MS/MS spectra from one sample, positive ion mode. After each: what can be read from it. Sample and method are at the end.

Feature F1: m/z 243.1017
85.0648|13
91.0544|20
97.0649|43 C6H9O+
98.0964|17
107.0494|17
109.0648|16
109.1014|24
115.0867|123
117.0700|13
119.0854|15
121.1009|25
123.0807|27
133.1015|16
140.1070|25
141.0700|38
147.1170|18
153.0698|19
154.0775|31
155.0851|18
161.0963|16
165.0913|24
167.0857|22
169.1015|66 C13H13+ (loss of C2H2O3)
178.0777|17
179.0858|88 C14H11+ (loss of CH2O2 + H2O)
179.0999|13
181.0645|18
182.0727|41
185.1292|79
197.0120|30
197.0964|216 C14H13O+ (loss of CH2O2)
198.0913|15
198.1320|43
207.0816|25
207.1380|13
225.0913|1000 C15H13O2+ (loss of H2O)
Annotation: Likely formula C15H14O3 ([M+H]+, ion C15H15O3+). Confidence 0.91. RT 2.6 min.

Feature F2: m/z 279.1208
80.9480|60
86.0966|16
95.0495|16 C6H7O+
97.0649|15 C6H9O+
107.9567|12
123.0806|25 C8H11O+
133.0286|28 C8H5O2+
147.0919|62
149.0237|15 C8H5O3+
173.0785|94 C6H14NaO4+
191.1048|61 C10H16NaO2+ (loss of C3H4O3)
205.0838|359 C10H14NaO3+ (loss of C3H6O2)
215.0838|21
219.0994|27 C11H16NaO3+ (loss of C2H4O2)
221.1150|46 C11H18NaO3+ (loss of C2H2O2)
226.0947|156
233.1155|42 C12H18NaO3+ (loss of CH2O2)
244.1044|49
245.0354|54
247.0325|28
261.1119|29
261.1480|24
264.0502|32
279.1206|1000 C13H20NaO5+ precursor
Annotation: Likely formula C13H20O5 ([M+Na]+, ion C13H20NaO5+). Another ion of the same compound would help confirm this. Confidence 0.91. RT 2.6 min.

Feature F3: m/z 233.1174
81.0700|13
83.0495|19
88.0757|29
91.0543|36
93.0705|12
95.0493|1000 C6H7O+
105.0336|334 C7H5O+
105.0702|13
106.0863|225
107.0493|16
109.0648|20
113.0598|41 C6H9O2+
117.0701|19
119.0496|10
129.0699|21
131.0503|12
133.0649|79 C9H9O+
141.0703|29
143.0859|15
147.0803|25
155.0858|17
159.0810|17
169.1013|61 C13H13+ (loss of CH2O2 + H2O)
171.0804|30
173.0954|15
179.0860|23
188.1650|11
197.0962|73 C14H13O+ (loss of 2 H2O)
215.1065|211 C14H15O2+ (loss of H2O)
215.9790|34
233.1151|123 C14H17O3+ precursor
Annotation: Composition C14H17O3+; not identified further. Likely class: Organooxygen compounds. Confidence 1.00. RT 2.6 min.

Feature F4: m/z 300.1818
76.0218|83
81.0701|59 C6H9+
86.0966|396
89.0599|144 C4H9O2+
93.0701|83 C7H9+
97.0648|69 C6H9O+
107.0493|75 C7H7O+
107.0857|70 C8H11+
111.0442|113 C6H7O2+
111.0806|136 C7H11O+
133.0862|83 C6H13O3+
135.0809|72 C9H11O+
142.0863|57
145.1011|61 C11H13+
149.0295|65
153.0911|243 C9H13O2+
156.1020|82 C8H14NO2+
161.0965|108 C11H13O+
169.0861|109 C9H13O3+
169.1009|63 C13H13+
177.1278|58 C12H17O+
178.0559|286
179.1069|209 C11H15O2+
181.0861|1000 C10H13O3+
187.1121|78 C13H15O+
189.0907|81 C12H13O2+
205.1232|85 C13H17O2+ (loss of C2H9NO3)
207.1018|181 C12H15O3+ (loss of C3H11NO2)
219.1386|71 C14H19O2+ (loss of CH7NO3)
223.1328|77 C13H19O3+ (loss of C2H7NO2)
225.1125|997 C12H17O4+ (loss of C3H9NO)
229.1223|69 C15H17O2+ (loss of H9NO3)
247.1337|179 C15H19O3+ (loss of 2 H2O + NH3)
255.0261|599
265.1436|421 C15H21O4+ (loss of H2O + NH3)
283.1527|466 C15H23O5+ (loss of NH3)
Annotation: Composition C15H26NO5+; not identified further. Confidence 1.00. RT 2.7 min.

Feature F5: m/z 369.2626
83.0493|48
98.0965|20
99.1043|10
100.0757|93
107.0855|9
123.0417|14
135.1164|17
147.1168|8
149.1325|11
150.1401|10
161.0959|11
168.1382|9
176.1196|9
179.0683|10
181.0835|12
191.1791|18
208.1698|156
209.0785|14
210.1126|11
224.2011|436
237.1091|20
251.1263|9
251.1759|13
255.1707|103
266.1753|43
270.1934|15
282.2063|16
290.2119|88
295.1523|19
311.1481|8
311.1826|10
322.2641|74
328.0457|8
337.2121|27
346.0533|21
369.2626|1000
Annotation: Unassigned. RT 2.7 min.

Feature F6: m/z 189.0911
79.0544|39
83.0493|297 C5H7O+
83.0857|60
88.9529|46
90.8906|24
91.0542|126 C7H7+ (loss of C5H6O2)
95.0494|32
97.0646|43 C6H9O+ (loss of C6H4O)
97.1013|105
105.0336|533 C7H5O+ (loss of C5H8O)
105.0699|29
107.0492|81 C7H7O+ (loss of C5H6O)
107.0855|27
111.0442|944 C6H7O2+ (loss of C6H6)
115.0543|94 C9H7+ (loss of C3H6O2)
117.0699|127 C9H9+ (loss of C3H4O2)
120.0442|74
125.0964|165
126.0995|40
127.0731|27
128.0622|475 C10H8+•
129.0700|619 C10H9+ (loss of C2H4O2)
133.0647|42 C9H9O+ (loss of C3H4O)
143.0857|1000 C11H11+ (loss of CH2O2)
144.0805|57
145.0646|102 C10H9O+ (loss of C2H4O)
147.0805|46 C10H11O+ (loss of C2H2O)
152.0611|27
153.0701|282 C12H9+ (loss of 2 H2O)
155.0601|37
164.0945|28
171.0807|987 C12H11O+ (loss of H2O)
181.0767|29
189.0908|654 C12H13O2+ precursor
Annotation: Composition C12H13O2+; not identified further. Confidence 1.00. RT 2.8 min.

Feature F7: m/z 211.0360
88.0216|25 C3H6NS+
149.0295|114 C8H7NS+•
165.9780|8 C7H4NS2+ (loss of C2H7N)
167.9937|7
178.0560|200 C9H10N2S+•
179.0638|123 C9H11N2S+ (loss of S)
211.0359|1000 C9H11N2S2+ precursor
Annotation: Tentative composition C9H11N2S2+. Confidence 0.84. RT 2.8 min.

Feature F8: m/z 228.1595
79.0545|34
81.0702|23
83.0858|63 C6H11+
90.9768|21
91.0540|33
93.0699|26
95.0491|53 C6H7O+
95.0856|24
100.0756|159 C5H10NO+
100.1122|44 C6H14N+
105.0701|31
105.9350|24
107.0491|23
107.0856|22
111.0440|125 C6H7O2+
119.0854|25
123.0803|24
128.0706|440 C6H10NO2+
128.9506|49
131.0857|30
133.1012|82 C10H13+ (loss of C2H9NO3)
135.0804|192 C9H11O+ (loss of C3H11NO2)
146.0711|25
146.0963|132 C10H12N+ (loss of C2H10O3)
147.1168|52 C11H15+ (loss of CH7NO3)
153.0915|28
157.1012|25
163.9404|112
175.1116|105 C12H15O+ (loss of 2 H2O + NH3)
181.9503|67
182.1540|340 C11H20NO+ (loss of CH2O2)
186.9563|38
193.1222|182 C12H17O2+ (loss of H2O + NH3)
210.1489|1000 C12H20NO2+ (loss of H2O)
211.1330|48 C12H19O3+ (loss of NH3)
228.1581|158 C12H22NO3+ precursor
Annotation: Likely formula C12H21NO3 ([M+H]+, ion C12H22NO3+). Confidence 0.99. RT 2.8 min.
Ranked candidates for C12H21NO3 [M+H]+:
- 10% 6-(cyclohexylamino)-6-oxohexanoic acid, O=C(O)CCCCC(=O)NC1CCCCC1
- 90% something else

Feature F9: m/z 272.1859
79.0543|103 C6H7+
81.0700|115 C6H9+
83.0492|66 C5H7O+
85.0648|75 C5H9O+
91.0542|134 C7H7+
93.0698|99 C7H9+
95.0491|68 C6H7O+
95.0855|169 C7H11+
97.0648|1000 C6H9O+
105.0701|138 C8H9+
107.0854|191 C8H11+
109.0647|205 C7H9O+
109.1008|92 C8H13+
117.0696|109 C9H9+
119.0855|76 C9H11+
121.1013|108 C9H13+
123.0804|848 C8H11O+
125.0597|94 C7H9O2+
131.0854|100 C10H11+
135.0805|97 C9H11O+
141.0699|83 C11H9+
145.1013|101 C11H13+
149.0958|77 C10H13O+
151.0754|635
153.0909|137 C9H13O2+
155.0854|80 C12H11+
157.1016|128 C12H13+
159.1168|231 C12H15+
167.1064|141 C10H15O2+
169.0859|97 C9H13O3+
173.1326|141 C13H17+ (loss of CH9NO4)
183.1168|202 C14H15+ (loss of H11NO4)
191.1431|70 C13H19O+ (loss of CH7NO3)
201.1272|255 C14H17O+ (loss of H9NO3)
219.1382|540 C14H19O2+ (loss of 2 H2O + NH3)
237.1485|767 C14H21O3+ (loss of H2O + NH3)
Annotation: Tentative composition C14H26NO4+. Confidence 0.79. RT 3.0 min.

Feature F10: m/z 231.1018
79.0544|32
81.0703|53 C6H9+
83.0492|236 C5H7O+
91.0543|47 C7H7+
95.0493|40 C6H7O+
95.0854|38 C7H11+
97.0648|41 C6H9O+
105.0335|732 C7H5O+
107.0494|46 C7H7O+
109.0649|64 C7H9O+
111.0441|804 C6H7O2+
115.0543|48 C9H7+
117.0700|25
121.0649|205 C8H9O+
123.0803|30
123.1167|44
125.0599|40 C7H9O2+
128.0707|35
129.0698|90 C10H9+
133.0648|831 C9H9O+ (loss of C5H6O2)
143.0856|66 C11H11+ (loss of C3H4O3)
155.1071|43
157.0648|46 C11H9O+ (loss of C3H6O2)
157.1013|95 C12H13+ (loss of C2H2O3)
167.0853|91 C13H11+ (loss of CH2O2 + H2O)
169.1013|28
171.0802|92 C12H11O+ (loss of C2H4O2)
185.0961|320 C13H13O+ (loss of CH2O2)
189.0909|133 C12H13O2+ (loss of C2H2O)
195.0807|58 C14H11O+ (loss of 2 H2O)
200.1645|29
203.1066|689 C13H15O2+ (loss of CO)
213.0910|390 C14H13O2+ (loss of H2O)
213.1276|29
214.0945|213
231.1017|1000 C14H15O3+ precursor
Annotation: Composition C14H15O3+; not identified further. Confidence 1.00. RT 3.0 min.

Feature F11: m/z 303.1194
79.0545|21
81.0337|26 C5H5O+
81.0701|27 C6H9+
91.0545|27 C7H7+
93.0700|35 C7H9+
97.0649|51 C6H9O+
99.0805|29 C6H11O+
101.0596|29 C5H9O2+
105.0336|42 C7H5O+
105.0697|24
113.0598|36 C6H9O2+
117.0699|27 C9H9+
123.0807|45 C8H11O+
125.0959|22
127.0752|23
131.0864|22
137.0579|26 C6H10NaO2+
147.0805|39 C10H11O+
153.0907|21
189.0533|21
197.0784|640 C8H14NaO4+
199.0007|20
211.1332|23
226.0533|65
267.1388|27
285.1505|39
291.8263|22
303.1202|1000 C15H20NaO5+ precursor
Annotation: Likely formula C15H20O5 ([M+Na]+, ion C15H20NaO5+). Confidence 0.96. RT 3.0 min.

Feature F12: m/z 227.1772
79.0546|77 C6H7+
81.0703|61 C6H9+
86.0966|1000 C5H12N+
90.9767|865
91.0545|59 C7H7+
93.0702|69 C7H9+
95.0492|33
95.0859|72 C7H11+
97.0649|43 C6H9O+
98.0967|41 C6H12N+
99.0809|33
100.1120|84 C6H14N+
105.0701|57 C8H9+
107.0489|84 C7H7O+
107.0859|69 C8H11+
109.0652|65 C7H9O+
109.1014|41 C8H13+
114.0915|131 C6H12NO+
117.0703|42 C9H9+
119.0859|33
121.1012|82 C9H13+
123.0804|116 C8H11O+
129.1025|74 C6H13N2O+ (loss of C6H10O)
131.0858|57 C10H11+ (loss of C2H12N2O2)
133.1016|61 C10H13+ (loss of C2H10N2O2)
145.1015|38
149.0964|40
154.1596|127 C10H20N+ (loss of C2H3NO2)
158.9640|109
163.1118|39
167.1076|49 C10H15O2+ (loss of C2H8N2)
169.0864|88
182.1540|413 C11H20NO+ (loss of CH3NO)
191.1065|35
199.1802|129 C11H23N2O+ (loss of CO)
227.1765|799 C12H23N2O2+ precursor
Annotation: Likely formula C12H22N2O2 ([M+H]+, ion C12H23N2O2+). Likely class: Carboxylic acids and derivatives. Confidence 0.95. RT 3.0 min.
Ranked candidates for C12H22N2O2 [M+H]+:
- 11% Cyclo(L-leucyl-leucyl), CC(C)CC1NC(=O)C(CC(C)C)NC1=O
- 89% something else

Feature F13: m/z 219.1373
79.0544|97 C6H7+
81.0338|250 C5H5O+
81.0701|208 C6H9+
82.9452|93
83.0856|66 C6H11+
91.0545|307 C7H7+
95.0856|118 C7H11+
97.0648|100 C6H9O+
105.0333|161 C7H5O+
105.0700|547 C8H9+
107.0859|112 C8H11+
109.0647|89 C7H9O+
117.0698|145 C9H9+
119.0860|131 C9H11+
121.0650|84 C8H9O+ (loss of C6H10O)
123.0804|1000 C8H11O+ (loss of C6H8O)
129.0698|101 C10H9+ (loss of C4H10O2)
131.0856|203 C10H11+ (loss of C4H8O2)
133.0646|69 C9H9O+ (loss of C5H10O)
141.0700|76 C11H9+ (loss of C3H10O2)
145.1011|107 C11H13+ (loss of C3H6O2)
151.0755|470 C9H11O2+ (loss of C5H8)
155.0346|69
155.0855|217 C12H11+ (loss of C2H8O2)
157.0648|90 C11H9O+ (loss of C3H10O)
157.1012|183 C12H13+ (loss of C2H6O2)
159.0797|74 C11H11O+ (loss of C3H8O)
159.1169|647 C12H15+ (loss of C2H4O2)
172.9519|85
173.0961|130 C12H13O+ (loss of C2H6O)
173.1326|147 C13H17+ (loss of CH2O2)
183.1169|258 C14H15+ (loss of 2 H2O)
191.1430|84 C13H19O+ (loss of CO)
201.0911|133
201.1271|336 C14H17O+ (loss of H2O)
219.1383|821 C14H19O2+ precursor
Annotation: Composition C14H19O2+; not identified further. Confidence 1.00. RT 3.0 min.

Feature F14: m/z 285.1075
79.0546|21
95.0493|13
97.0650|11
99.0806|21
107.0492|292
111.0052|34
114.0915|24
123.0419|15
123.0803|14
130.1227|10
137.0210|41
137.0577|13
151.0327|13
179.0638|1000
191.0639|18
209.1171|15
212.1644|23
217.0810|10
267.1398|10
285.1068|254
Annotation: No confident match or formula. RT 3.1 min.

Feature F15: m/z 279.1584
80.9484|23
91.0543|46 C7H7+
97.0645|23
105.0336|13
105.0701|13
107.0492|271 C7H7O+
115.0543|84 C9H7+
115.0755|13
117.0701|15
119.0856|75 C9H11+
129.0698|12
132.0569|14
133.0285|23
147.0805|1000 C10H11O+
165.0910|21
205.1016|22
207.1014|12
215.0858|43
221.1149|59
233.0959|63
234.1483|12
243.0805|15
261.0909|91
261.1476|17
279.1566|289 C16H23O4+ precursor
Annotation: Composition C16H23O4+; not identified further. Confidence 1.00. RT 3.1 min.

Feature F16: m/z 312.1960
83.0858|18
91.0542|11
95.0491|13
100.1121|502 C6H14N+
107.0492|1000 C7H7O+
112.1121|11
119.0492|84 C8H7O+
131.0492|23
137.0603|17
147.0442|13
204.1386|17
206.1541|779 C13H20NO+
213.0911|242 C14H13O2+ (loss of C6H13N)
277.0865|15
312.1959|437 C20H26NO2+ precursor
Annotation: Likely formula C20H25NO2 ([M+H]+, ion C20H26NO2+). Confidence 0.92. RT 3.1 min.

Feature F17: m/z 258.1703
85.0651|15
93.0699|42 C7H9+
107.0492|428 C7H7O+
109.1013|13
111.0805|536 C7H11O+
113.0597|1000 C6H9O2+
115.0755|23
119.0854|13
121.1013|48 C9H13+
131.0856|12
147.1171|13
149.0963|11
149.1331|15
163.1111|11
177.1273|107 C12H17O+ (loss of CH7NO3)
195.1382|107 C12H19O2+ (loss of CH5NO2)
205.1223|93 C13H17O2+ (loss of 2 H2O + NH3)
213.0941|12
223.1331|432 C13H19O3+ (loss of H2O + NH3)
241.1436|415 C13H21O4+ (loss of NH3)
258.1722|62 C13H24NO4+ precursor
Annotation: Composition C13H24NO4+; not identified further. Likely class: Lactones. Confidence 1.00. RT 3.2 min.

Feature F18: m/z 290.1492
83.0859|28
93.0703|33
95.0855|134 C7H11+
97.0649|118 C6H9O+
99.0441|95 C5H7O2+
99.0809|36
101.0600|115 C5H9O2+
105.0340|33
107.0492|67 C7H7O+
109.0648|54 C7H9O+
109.1015|42 C8H13+
111.0438|36
111.0803|43 C7H11O+
113.0595|60 C6H9O2+
120.0809|78 C8H10N+
121.1013|64 C9H13+
123.0805|158 C8H11O+
123.1171|32
125.0960|29
127.0757|46 C7H11O2+
137.0960|54 C9H13O+
139.1119|34
146.0602|116 C9H8NO+
165.9778|34
167.1070|42 C10H15O2+
169.0855|162 C9H13O3+
174.1276|45 C12H16N+
181.1223|32
183.9888|109
217.1338|288 C13H17N2O+ (loss of C2H3NO2)
225.9851|33
239.1645|50
245.1286|1000 C14H17N2O2+ (loss of CH3NO)
272.2012|102
273.1241|228 C15H17N2O3+ (loss of NH3)
290.1461|221
Annotation: Tentative composition C15H20N3O3+. Confidence 0.85. RT 3.2 min.

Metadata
Source: Marinobacter
Instrument: Q Exactive
Study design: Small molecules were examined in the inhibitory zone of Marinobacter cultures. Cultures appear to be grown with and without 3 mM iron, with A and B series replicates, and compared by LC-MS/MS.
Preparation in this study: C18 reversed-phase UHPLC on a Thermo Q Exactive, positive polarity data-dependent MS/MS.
Study: Bacterial inhibitory zone exp 20190118
Keywords: bacteria
